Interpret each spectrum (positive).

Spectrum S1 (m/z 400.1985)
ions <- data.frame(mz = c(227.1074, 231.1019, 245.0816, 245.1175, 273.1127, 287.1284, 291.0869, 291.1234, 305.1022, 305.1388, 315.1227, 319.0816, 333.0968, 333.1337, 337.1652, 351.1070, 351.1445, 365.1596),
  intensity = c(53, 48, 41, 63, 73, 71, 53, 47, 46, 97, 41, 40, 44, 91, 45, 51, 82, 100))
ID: Ion C19H30NO8+, likely [M+NH4]+ of C19H26O8; structure open. Eluted at 4.2 min.
Peak formulas, by exact mass: 273.1127 = C16H17O4+ (loss of C3H13NO4); 287.1284 = C17H19O4+ (loss of C2H11NO4); 291.1234 = C16H19O5+ (loss of C3H11NO3); 305.1022 = C16H17O6+ (loss of C3H13NO2); 305.1388 = C17H21O5+ (loss of C2H9NO3); 315.1227 = C18H19O5+ (loss of CH11NO3); 333.1337 = C18H21O6+ (loss of CH9NO2); 337.1652 = C18H25O6+ (loss of CH5NO2); 351.1445 = C18H23O7+ (loss of CH7NO); 365.1596 = C19H25O7+ (loss of H2O + NH3)

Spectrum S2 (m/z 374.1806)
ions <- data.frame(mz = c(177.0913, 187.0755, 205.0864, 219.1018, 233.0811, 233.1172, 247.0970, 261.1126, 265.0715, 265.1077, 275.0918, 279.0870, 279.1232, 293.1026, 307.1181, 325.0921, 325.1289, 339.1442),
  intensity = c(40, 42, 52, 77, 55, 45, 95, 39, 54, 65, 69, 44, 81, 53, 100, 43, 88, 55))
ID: Ion C17H28NO8+, likely [M+NH4]+ of C17H24O8; structure open. Eluted at 4.2 min.
Peak formulas, by exact mass: 177.0913 = C11H13O2+ (loss of C6H15NO6); 187.0755 = C12H11O2+ (loss of C5H17NO6); 205.0864 = C12H13O3+ (loss of C5H15NO5); 233.1172 = C14H17O3+ (loss of C3H11NO5); 247.0970 = C14H15O4+ (loss of C3H13NO4); 261.1126 = C15H17O4+ (loss of C2H11NO4); 265.1077 = C14H17O5+ (loss of C3H11NO3); 275.0918 = C15H15O5+ (loss of C2H13NO3); 279.0870 = C14H15O6+ (loss of C3H13NO2); 279.1232 = C15H19O5+ (loss of C2H9NO3); 293.1026 = C15H17O6+ (loss of C2H11NO2); 307.1181 = C16H19O6+ (loss of CH9NO2); 325.1289 = C16H21O7+ (loss of CH7NO); 339.1442 = C17H23O7+ (loss of H2O + NH3)

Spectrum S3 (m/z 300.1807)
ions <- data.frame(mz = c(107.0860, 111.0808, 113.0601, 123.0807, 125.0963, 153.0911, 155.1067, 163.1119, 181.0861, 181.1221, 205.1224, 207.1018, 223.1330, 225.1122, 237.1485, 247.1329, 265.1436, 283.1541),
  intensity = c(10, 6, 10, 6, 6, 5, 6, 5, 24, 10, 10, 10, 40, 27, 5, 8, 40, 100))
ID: Ion C15H26NO5+, likely [M+NH4]+ of C15H22O5; structure open. Eluted at 4.2 min.
Peak formulas, by exact mass: 107.0860 = C8H11+ (loss of C7H15NO5); 111.0808 = C7H11O+ (loss of C8H15NO4); 113.0601 = C6H9O2+ (loss of C9H17NO3); 123.0807 = C8H11O+ (loss of C7H15NO4); 125.0963 = C8H13O+ (loss of C7H13NO4); 153.0911 = C9H13O2+ (loss of C6H13NO3); 155.1067 = C9H15O2+ (loss of C6H11NO3); 163.1119 = C11H15O+ (loss of C4H11NO4); 181.0861 = C10H13O3+ (loss of C5H13NO2); 205.1224 = C13H17O2+ (loss of C2H9NO3); 207.1018 = C12H15O3+ (loss of C3H11NO2); 223.1330 = C13H19O3+ (loss of C2H7NO2); 225.1122 = C12H17O4+ (loss of C3H9NO); 237.1485 = C14H21O3+ (loss of CH5NO2); 247.1329 = C15H19O3+ (loss of 2 H2O + NH3); 265.1436 = C15H21O4+ (loss of H2O + NH3); 283.1541 = C15H23O5+ (loss of NH3)

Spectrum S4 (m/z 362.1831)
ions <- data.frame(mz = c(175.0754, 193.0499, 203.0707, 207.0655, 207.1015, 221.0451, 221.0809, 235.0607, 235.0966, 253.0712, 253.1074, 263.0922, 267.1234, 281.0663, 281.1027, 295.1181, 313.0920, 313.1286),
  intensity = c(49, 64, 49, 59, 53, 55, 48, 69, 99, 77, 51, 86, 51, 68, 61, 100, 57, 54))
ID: Not annotated. Eluted at 4.1 min.

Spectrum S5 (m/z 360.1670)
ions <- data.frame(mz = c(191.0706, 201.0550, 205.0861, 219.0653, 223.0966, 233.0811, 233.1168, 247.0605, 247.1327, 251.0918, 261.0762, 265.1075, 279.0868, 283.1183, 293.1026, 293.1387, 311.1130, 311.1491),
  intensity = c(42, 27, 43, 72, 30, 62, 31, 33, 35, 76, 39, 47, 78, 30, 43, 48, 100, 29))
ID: Ion C16H26NO8+, likely [M+NH4]+ of C16H22O8; structure open. Eluted at 4.3 min.
Peak formulas, by exact mass: 191.0706 = C11H11O3+ (loss of C5H15NO5); 223.0966 = C12H15O4+ (loss of C4H11NO4); 233.0811 = C13H13O4+ (loss of C3H13NO4); 247.0605 = C13H11O5+ (loss of C3H15NO3); 247.1327 = C15H19O3+ (loss of CH7NO5); 251.0918 = C13H15O5+ (loss of C3H11NO3); 261.0762 = C14H13O5+ (loss of C2H13NO3); 265.1075 = C14H17O5+ (loss of C2H9NO3); 279.0868 = C14H15O6+ (loss of C2H11NO2); 283.1183 = C14H19O6+ (loss of C2H7NO2); 293.1026 = C15H17O6+ (loss of CH9NO2); 311.1130 = C15H19O7+ (loss of CH7NO)

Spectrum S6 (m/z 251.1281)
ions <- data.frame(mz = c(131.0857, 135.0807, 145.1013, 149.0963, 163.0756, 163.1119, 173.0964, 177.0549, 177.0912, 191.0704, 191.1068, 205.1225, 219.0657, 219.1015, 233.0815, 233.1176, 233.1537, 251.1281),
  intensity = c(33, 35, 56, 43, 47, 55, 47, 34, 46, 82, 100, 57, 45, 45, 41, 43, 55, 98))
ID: Ion formula C14H19O4+; adduct and structure open. Eluted at 4.1 min.
Peak formulas, by exact mass: 131.0857 = C10H11+ (loss of C4H8O4); 135.0807 = C9H11O+ (loss of C5H8O3); 145.1013 = C11H13+ (loss of C3H6O4); 149.0963 = C10H13O+ (loss of C4H6O3); 163.0756 = C10H11O2+ (loss of C4H8O2); 163.1119 = C11H15O+ (loss of C3H4O3); 173.0964 = C12H13O+ (loss of C2H6O3); 177.0549 = C10H9O3+ (loss of C4H10O); 177.0912 = C11H13O2+ (loss of C3H6O2); 191.0704 = C11H11O3+ (loss of C3H8O); 191.1068 = C12H15O2+ (loss of C2H4O2); 205.1225 = C13H17O2+ (loss of CH2O2); 219.1015 = C13H15O3+ (loss of CH4O); 233.1176 = C14H17O3+ (loss of H2O); 251.1281 = C14H19O4+ (precursor)

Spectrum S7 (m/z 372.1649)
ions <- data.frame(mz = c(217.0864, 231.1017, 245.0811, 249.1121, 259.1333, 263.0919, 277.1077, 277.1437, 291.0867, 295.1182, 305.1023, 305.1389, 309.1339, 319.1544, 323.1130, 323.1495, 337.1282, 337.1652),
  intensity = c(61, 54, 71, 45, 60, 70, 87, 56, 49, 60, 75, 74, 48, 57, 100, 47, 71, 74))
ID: Ion C17H26NO8+, likely [M+NH4]+ of C17H22O8; structure open. Eluted at 4.1 min.
Peak formulas, by exact mass: 231.1017 = C14H15O3+ (loss of C3H11NO5); 245.0811 = C14H13O4+ (loss of C3H13NO4); 249.1121 = C14H17O4+ (loss of C3H9NO4); 259.1333 = C16H19O3+ (loss of CH7NO5); 263.0919 = C14H15O5+ (loss of C3H11NO3); 277.1077 = C15H17O5+ (loss of C2H9NO3); 277.1437 = C16H21O4+ (loss of CH5NO4); 291.0867 = C15H15O6+ (loss of C2H11NO2); 295.1182 = C15H19O6+ (loss of C2H7NO2); 305.1023 = C16H17O6+ (loss of CH9NO2); 309.1339 = C16H21O6+ (loss of CH5NO2); 323.1130 = C16H19O7+ (loss of CH7NO); 337.1282 = C17H21O7+ (loss of H2O + NH3)

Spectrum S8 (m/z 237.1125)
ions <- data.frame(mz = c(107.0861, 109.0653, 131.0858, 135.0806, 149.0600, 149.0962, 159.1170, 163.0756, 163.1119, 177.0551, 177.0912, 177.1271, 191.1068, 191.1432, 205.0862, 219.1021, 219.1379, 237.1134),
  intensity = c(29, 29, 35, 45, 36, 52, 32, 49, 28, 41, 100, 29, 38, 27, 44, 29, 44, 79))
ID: Ion formula C13H17O4+; adduct and structure open. Eluted at 4.1 min.
Peak formulas, by exact mass: 107.0861 = C8H11+ (loss of C5H6O4); 109.0653 = C7H9O+ (loss of C6H8O3); 131.0858 = C10H11+ (loss of C3H6O4); 135.0806 = C9H11O+ (loss of C4H6O3); 149.0600 = C9H9O2+ (loss of C4H8O2); 149.0962 = C10H13O+ (loss of C3H4O3); 159.1170 = C12H15+ (loss of CH2O4); 163.0756 = C10H11O2+ (loss of C3H6O2); 163.1119 = C11H15O+ (loss of C2H2O3); 177.0551 = C10H9O3+ (loss of C3H8O); 177.0912 = C11H13O2+ (loss of C2H4O2); 191.1068 = C12H15O2+ (loss of CH2O2); 205.0862 = C12H13O3+ (loss of CH4O); 219.1021 = C13H15O3+ (loss of H2O); 237.1134 = C13H17O4+ (precursor)

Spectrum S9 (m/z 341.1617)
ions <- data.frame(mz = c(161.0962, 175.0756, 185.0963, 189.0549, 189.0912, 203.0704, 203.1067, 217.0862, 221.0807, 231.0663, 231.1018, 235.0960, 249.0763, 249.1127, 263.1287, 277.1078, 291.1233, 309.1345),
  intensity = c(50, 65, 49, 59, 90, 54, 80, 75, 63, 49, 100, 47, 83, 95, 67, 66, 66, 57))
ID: Ion C17H25O7+, likely [M+H]+ of C17H24O7; structure open. Eluted at 4.3 min.
Peak formulas, by exact mass: 161.0962 = C11H13O+ (loss of C6H12O6); 175.0756 = C11H11O2+ (loss of C6H14O5); 185.0963 = C13H13O+ (loss of C4H12O6); 189.0912 = C12H13O2+ (loss of C5H12O5); 203.1067 = C13H15O2+ (loss of C4H10O5); 221.0807 = C12H13O4+ (loss of C5H12O3); 231.1018 = C14H15O3+ (loss of C3H10O4); 249.1127 = C14H17O4+ (loss of C3H8O3); 263.1287 = C15H19O4+ (loss of C2H6O3); 277.1078 = C15H17O5+ (loss of C2H8O2); 291.1233 = C16H19O5+ (loss of CH6O2); 309.1345 = C16H21O6+ (loss of CH4O)

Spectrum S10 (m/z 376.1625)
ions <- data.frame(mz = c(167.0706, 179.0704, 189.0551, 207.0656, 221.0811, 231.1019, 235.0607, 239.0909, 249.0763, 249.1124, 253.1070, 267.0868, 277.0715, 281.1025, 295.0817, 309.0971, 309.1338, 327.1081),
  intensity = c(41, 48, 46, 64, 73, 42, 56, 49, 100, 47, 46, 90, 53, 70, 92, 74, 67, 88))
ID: Ion C16H26NO9+, likely [M+NH4]+ of C16H22O9; structure open. Eluted at 4.1 min.
Peak formulas, by exact mass: 167.0706 = C9H11O3+; 179.0704 = C10H11O3+ (loss of C6H15NO6); 189.0551 = C11H9O3+ (loss of C5H17NO6); 231.1019 = C14H15O3+ (loss of C2H11NO6); 249.0763 = C13H13O5+ (loss of C3H13NO4); 249.1124 = C14H17O4+ (loss of C2H9NO5); 253.1070 = C13H17O5+ (loss of C3H9NO4); 267.0868 = C13H15O6+ (loss of C3H11NO3); 277.0715 = C14H13O6+ (loss of C2H13NO3); 281.1025 = C14H17O6+ (loss of C2H9NO3); 295.0817 = C14H15O7+ (loss of C2H11NO2); 309.0971 = C15H17O7+ (loss of CH9NO2); 327.1081 = C15H19O8+ (loss of CH7NO)

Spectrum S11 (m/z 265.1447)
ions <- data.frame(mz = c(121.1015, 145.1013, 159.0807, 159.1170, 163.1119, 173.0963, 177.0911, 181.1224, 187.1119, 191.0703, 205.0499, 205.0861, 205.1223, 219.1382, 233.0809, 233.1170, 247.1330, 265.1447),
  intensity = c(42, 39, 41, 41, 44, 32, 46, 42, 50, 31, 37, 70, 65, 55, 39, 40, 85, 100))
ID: Ion formula C15H21O4+; adduct and structure open. Eluted at 4.2 min.
Peak formulas, by exact mass: 121.1015 = C9H13+ (loss of C6H8O4); 145.1013 = C11H13+ (loss of C4H8O4); 159.0807 = C11H11O+ (loss of C4H10O3); 159.1170 = C12H15+ (loss of C3H6O4); 163.1119 = C11H15O+ (loss of C4H6O3); 173.0963 = C12H13O+ (loss of C3H8O3); 177.0911 = C11H13O2+ (loss of C4H8O2); 181.1224 = C11H17O2+ (loss of C4H4O2); 187.1119 = C13H15O+ (loss of C2H6O3); 191.0703 = C11H11O3+ (loss of C4H10O); 205.0861 = C12H13O3+ (loss of C3H8O); 205.1223 = C13H17O2+ (loss of C2H4O2); 219.1382 = C14H19O2+ (loss of CH2O2); 247.1330 = C15H19O3+ (loss of H2O); 265.1447 = C15H21O4+ (precursor)

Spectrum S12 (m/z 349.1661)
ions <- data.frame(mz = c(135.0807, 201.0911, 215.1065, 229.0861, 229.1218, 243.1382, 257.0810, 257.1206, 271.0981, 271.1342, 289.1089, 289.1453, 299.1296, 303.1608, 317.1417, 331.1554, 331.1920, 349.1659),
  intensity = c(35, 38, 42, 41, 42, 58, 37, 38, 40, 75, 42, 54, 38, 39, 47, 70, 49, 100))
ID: Ion formula C19H25O6+; adduct and structure open. Eluted at 4.2 min.
Peak formulas, by exact mass: 135.0807 = C9H11O+; 201.0911 = C13H13O2+ (loss of C6H12O4); 215.1065 = C14H15O2+ (loss of C5H10O4); 229.0861 = C14H13O3+ (loss of C5H12O3); 243.1382 = C16H19O2+ (loss of C3H6O4); 271.0981 = C16H15O4+ (loss of C3H10O2); 271.1342 = C17H19O3+ (loss of C2H6O3); 289.1089 = C16H17O5+ (loss of C3H8O); 289.1453 = C17H21O4+ (loss of C2H4O2); 299.1296 = C18H19O4+ (loss of CH6O2); 303.1608 = C18H23O4+ (loss of CH2O2); 331.1554 = C19H23O5+ (loss of H2O); 349.1659 = C19H25O6+ (precursor)

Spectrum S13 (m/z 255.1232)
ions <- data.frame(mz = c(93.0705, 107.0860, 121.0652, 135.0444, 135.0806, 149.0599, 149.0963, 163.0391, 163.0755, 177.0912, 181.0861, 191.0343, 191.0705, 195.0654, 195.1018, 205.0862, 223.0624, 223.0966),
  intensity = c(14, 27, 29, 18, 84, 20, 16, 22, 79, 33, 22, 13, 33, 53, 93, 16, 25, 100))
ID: Ion C13H19O5+, likely [M+H]+ of C13H18O5; structure open. Eluted at 4.1 min.
Peak formulas, by exact mass: 93.0705 = C7H9+ (loss of C6H10O5); 107.0860 = C8H11+ (loss of C5H8O5); 121.0652 = C8H9O+ (loss of C5H10O4); 135.0444 = C8H7O2+ (loss of C5H12O3); 135.0806 = C9H11O+ (loss of C4H8O4); 149.0599 = C9H9O2+ (loss of C4H10O3); 149.0963 = C10H13O+ (loss of C3H6O4); 163.0755 = C10H11O2+ (loss of C3H8O3); 177.0912 = C11H13O2+ (loss of C2H6O3); 181.0861 = C10H13O3+ (loss of C3H6O2); 191.0705 = C11H11O3+ (loss of C2H8O2); 195.0654 = C10H11O4+ (loss of C3H8O); 195.1018 = C11H15O3+ (loss of C2H4O2); 205.0862 = C12H13O3+ (loss of CH6O2); 223.0966 = C12H15O4+ (loss of CH4O)

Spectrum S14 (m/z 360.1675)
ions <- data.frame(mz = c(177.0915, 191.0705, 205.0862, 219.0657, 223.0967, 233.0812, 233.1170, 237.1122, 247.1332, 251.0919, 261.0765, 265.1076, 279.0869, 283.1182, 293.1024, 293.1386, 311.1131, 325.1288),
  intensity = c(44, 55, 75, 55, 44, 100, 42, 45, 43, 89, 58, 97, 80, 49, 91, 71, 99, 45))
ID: Ion C16H26NO8+, likely [M+NH4]+ of C16H22O8; structure open. Eluted at 4.1 min.
Peak formulas, by exact mass: 177.0915 = C11H13O2+ (loss of C5H13NO6); 191.0705 = C11H11O3+ (loss of C5H15NO5); 223.0967 = C12H15O4+ (loss of C4H11NO4); 233.0812 = C13H13O4+ (loss of C3H13NO4); 233.1170 = C14H17O3+ (loss of C2H9NO5); 237.1122 = C13H17O4+ (loss of C3H9NO4); 247.1332 = C15H19O3+ (loss of CH7NO5); 251.0919 = C13H15O5+ (loss of C3H11NO3); 261.0765 = C14H13O5+ (loss of C2H13NO3); 265.1076 = C14H17O5+ (loss of C2H9NO3); 279.0869 = C14H15O6+ (loss of C2H11NO2); 283.1182 = C14H19O6+ (loss of C2H7NO2); 293.1024 = C15H17O6+ (loss of CH9NO2); 311.1131 = C15H19O7+ (loss of CH7NO); 325.1288 = C16H21O7+ (loss of H2O + NH3)

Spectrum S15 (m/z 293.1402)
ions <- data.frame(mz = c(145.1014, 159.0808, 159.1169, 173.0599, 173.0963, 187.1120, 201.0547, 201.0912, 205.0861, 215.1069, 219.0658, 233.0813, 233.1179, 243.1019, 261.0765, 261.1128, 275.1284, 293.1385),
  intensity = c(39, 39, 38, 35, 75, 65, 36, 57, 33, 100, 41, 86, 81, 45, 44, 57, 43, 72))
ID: Ion formula C16H21O5+; adduct and structure open. Eluted at 4.2 min.
Peak formulas, by exact mass: 145.1014 = C11H13+ (loss of C5H8O5); 159.0808 = C11H11O+ (loss of C5H10O4); 159.1169 = C12H15+ (loss of C4H6O5); 173.0599 = C11H9O2+ (loss of C5H12O3); 173.0963 = C12H13O+ (loss of C4H8O4); 187.1120 = C13H15O+ (loss of C3H6O4); 201.0912 = C13H13O2+ (loss of C3H8O3); 205.0861 = C12H13O3+ (loss of C4H8O2); 215.1069 = C14H15O2+ (loss of C2H6O3); 219.0658 = C12H11O4+ (loss of C4H10O); 233.0813 = C13H13O4+ (loss of C3H8O); 233.1179 = C14H17O3+ (loss of C2H4O2); 243.1019 = C15H15O3+ (loss of CH6O2); 261.1128 = C15H17O4+ (loss of CH4O); 275.1284 = C16H19O4+ (loss of H2O); 293.1385 = C16H21O5+ (precursor)

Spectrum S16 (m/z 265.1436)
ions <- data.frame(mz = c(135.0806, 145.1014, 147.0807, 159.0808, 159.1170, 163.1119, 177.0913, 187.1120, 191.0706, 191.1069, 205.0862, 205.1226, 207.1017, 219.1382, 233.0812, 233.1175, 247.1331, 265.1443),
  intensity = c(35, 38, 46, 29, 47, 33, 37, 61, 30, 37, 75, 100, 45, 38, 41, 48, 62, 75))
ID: Ion formula C15H21O4+; adduct and structure open. Eluted at 4.3 min.
Peak formulas, by exact mass: 135.0806 = C9H11O+ (loss of C6H10O3); 145.1014 = C11H13+ (loss of C4H8O4); 147.0807 = C10H11O+ (loss of C5H10O3); 159.0808 = C11H11O+ (loss of C4H10O3); 159.1170 = C12H15+ (loss of C3H6O4); 163.1119 = C11H15O+ (loss of C4H6O3); 177.0913 = C11H13O2+ (loss of C4H8O2); 187.1120 = C13H15O+ (loss of C2H6O3); 191.0706 = C11H11O3+ (loss of C4H10O); 191.1069 = C12H15O2+ (loss of C3H6O2); 205.0862 = C12H13O3+ (loss of C3H8O); 205.1226 = C13H17O2+ (loss of C2H4O2); 207.1017 = C12H15O3+ (loss of C3H6O); 219.1382 = C14H19O2+ (loss of CH2O2); 233.1175 = C14H17O3+ (loss of CH4O); 247.1331 = C15H19O3+ (loss of H2O); 265.1443 = C15H21O4+ (precursor)

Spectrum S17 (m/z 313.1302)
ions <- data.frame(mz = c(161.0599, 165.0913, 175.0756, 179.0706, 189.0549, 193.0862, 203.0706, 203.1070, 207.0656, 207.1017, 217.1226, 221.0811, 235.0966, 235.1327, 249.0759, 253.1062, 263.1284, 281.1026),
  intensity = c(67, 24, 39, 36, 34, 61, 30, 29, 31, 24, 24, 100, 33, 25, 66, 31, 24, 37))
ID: Ion C15H21O7+, likely [M+H]+ of C15H20O7; structure open. Eluted at 4.1 min.
Peak formulas, by exact mass: 161.0599 = C10H9O2+ (loss of C5H12O5); 165.0913 = C10H13O2+ (loss of C5H8O5); 175.0756 = C11H11O2+ (loss of C4H10O5); 179.0706 = C10H11O3+ (loss of C5H10O4); 193.0862 = C11H13O3+ (loss of C4H8O4); 203.0706 = C12H11O3+ (loss of C3H10O4); 203.1070 = C13H15O2+ (loss of C2H6O5); 207.0656 = C11H11O4+ (loss of C4H10O3); 207.1017 = C12H15O3+ (loss of C3H6O4); 217.1226 = C14H17O2+ (loss of CH4O5); 221.0811 = C12H13O4+ (loss of C3H8O3); 235.0966 = C13H15O4+ (loss of C2H6O3); 235.1327 = C14H19O3+ (loss of CH2O4); 249.0759 = C13H13O5+ (loss of C2H8O2); 281.1026 = C14H17O6+ (loss of CH4O)

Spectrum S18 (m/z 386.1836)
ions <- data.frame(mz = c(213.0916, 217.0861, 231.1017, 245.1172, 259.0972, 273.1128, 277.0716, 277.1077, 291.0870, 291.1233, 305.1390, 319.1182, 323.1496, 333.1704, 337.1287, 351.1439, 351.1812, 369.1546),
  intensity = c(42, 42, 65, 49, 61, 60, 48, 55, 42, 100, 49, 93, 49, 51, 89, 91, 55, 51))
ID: Ion C18H28NO8+, likely [M+NH4]+ of C18H24O8; structure open. Eluted at 4.1 min.
Peak formulas, by exact mass: 245.1172 = C15H17O3+ (loss of C3H11NO5); 259.0972 = C15H15O4+ (loss of C3H13NO4); 273.1128 = C16H17O4+ (loss of C2H11NO4); 277.1077 = C15H17O5+ (loss of C3H11NO3); 291.0870 = C15H15O6+ (loss of C3H13NO2); 291.1233 = C16H19O5+ (loss of C2H9NO3); 305.1390 = C17H21O5+ (loss of CH7NO3); 319.1182 = C17H19O6+ (loss of CH9NO2); 323.1496 = C17H23O6+ (loss of CH5NO2); 337.1287 = C17H21O7+ (loss of CH7NO); 351.1439 = C18H23O7+ (loss of H2O + NH3); 369.1546 = C18H25O8+ (loss of NH3)

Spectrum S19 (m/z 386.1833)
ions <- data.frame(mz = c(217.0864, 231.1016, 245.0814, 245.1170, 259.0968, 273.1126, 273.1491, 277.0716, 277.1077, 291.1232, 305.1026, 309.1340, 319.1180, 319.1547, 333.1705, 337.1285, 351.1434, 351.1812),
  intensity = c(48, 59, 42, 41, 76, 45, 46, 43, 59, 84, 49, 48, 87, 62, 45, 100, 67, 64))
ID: Ion C18H28NO8+, likely [M+NH4]+ of C18H24O8; structure open. Eluted at 4.2 min.
Peak formulas, by exact mass: 259.0968 = C15H15O4+ (loss of C3H13NO4); 273.1126 = C16H17O4+ (loss of C2H11NO4); 273.1491 = C17H21O3+ (loss of CH7NO5); 277.1077 = C15H17O5+ (loss of C3H11NO3); 291.1232 = C16H19O5+ (loss of C2H9NO3); 305.1026 = C16H17O6+ (loss of C2H11NO2); 309.1340 = C16H21O6+ (loss of C2H7NO2); 319.1180 = C17H19O6+ (loss of CH9NO2); 337.1285 = C17H21O7+ (loss of CH7NO)

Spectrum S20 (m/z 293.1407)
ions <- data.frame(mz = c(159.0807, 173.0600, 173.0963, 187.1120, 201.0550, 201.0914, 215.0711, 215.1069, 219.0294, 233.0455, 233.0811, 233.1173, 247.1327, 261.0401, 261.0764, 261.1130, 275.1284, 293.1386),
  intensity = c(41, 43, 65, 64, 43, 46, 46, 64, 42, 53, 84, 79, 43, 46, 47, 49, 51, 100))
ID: Ion formula C16H21O5+; adduct and structure open. Eluted at 4.1 min.
Peak formulas, by exact mass: 159.0807 = C11H11O+ (loss of C5H10O4); 173.0600 = C11H9O2+ (loss of C5H12O3); 173.0963 = C12H13O+ (loss of C4H8O4); 187.1120 = C13H15O+ (loss of C3H6O4); 201.0914 = C13H13O2+ (loss of C3H8O3); 215.0711 = C13H11O3+ (loss of C3H10O2); 215.1069 = C14H15O2+ (loss of C2H6O3); 233.0811 = C13H13O4+ (loss of C3H8O); 233.1173 = C14H17O3+ (loss of C2H4O2); 247.1327 = C15H19O3+ (loss of CH2O2); 261.1130 = C15H17O4+ (loss of CH4O); 275.1284 = C16H19O4+ (loss of H2O); 293.1386 = C16H21O5+ (precursor)

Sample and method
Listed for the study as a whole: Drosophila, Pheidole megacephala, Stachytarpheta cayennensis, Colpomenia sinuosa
MS platform: Q Exactive
Method: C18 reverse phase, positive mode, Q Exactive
Latitude and longitude as deposited: 21.64 N, 158.06 W
Extract: methanol (100%)
Material: seawater dissolved organic matter
Dataset: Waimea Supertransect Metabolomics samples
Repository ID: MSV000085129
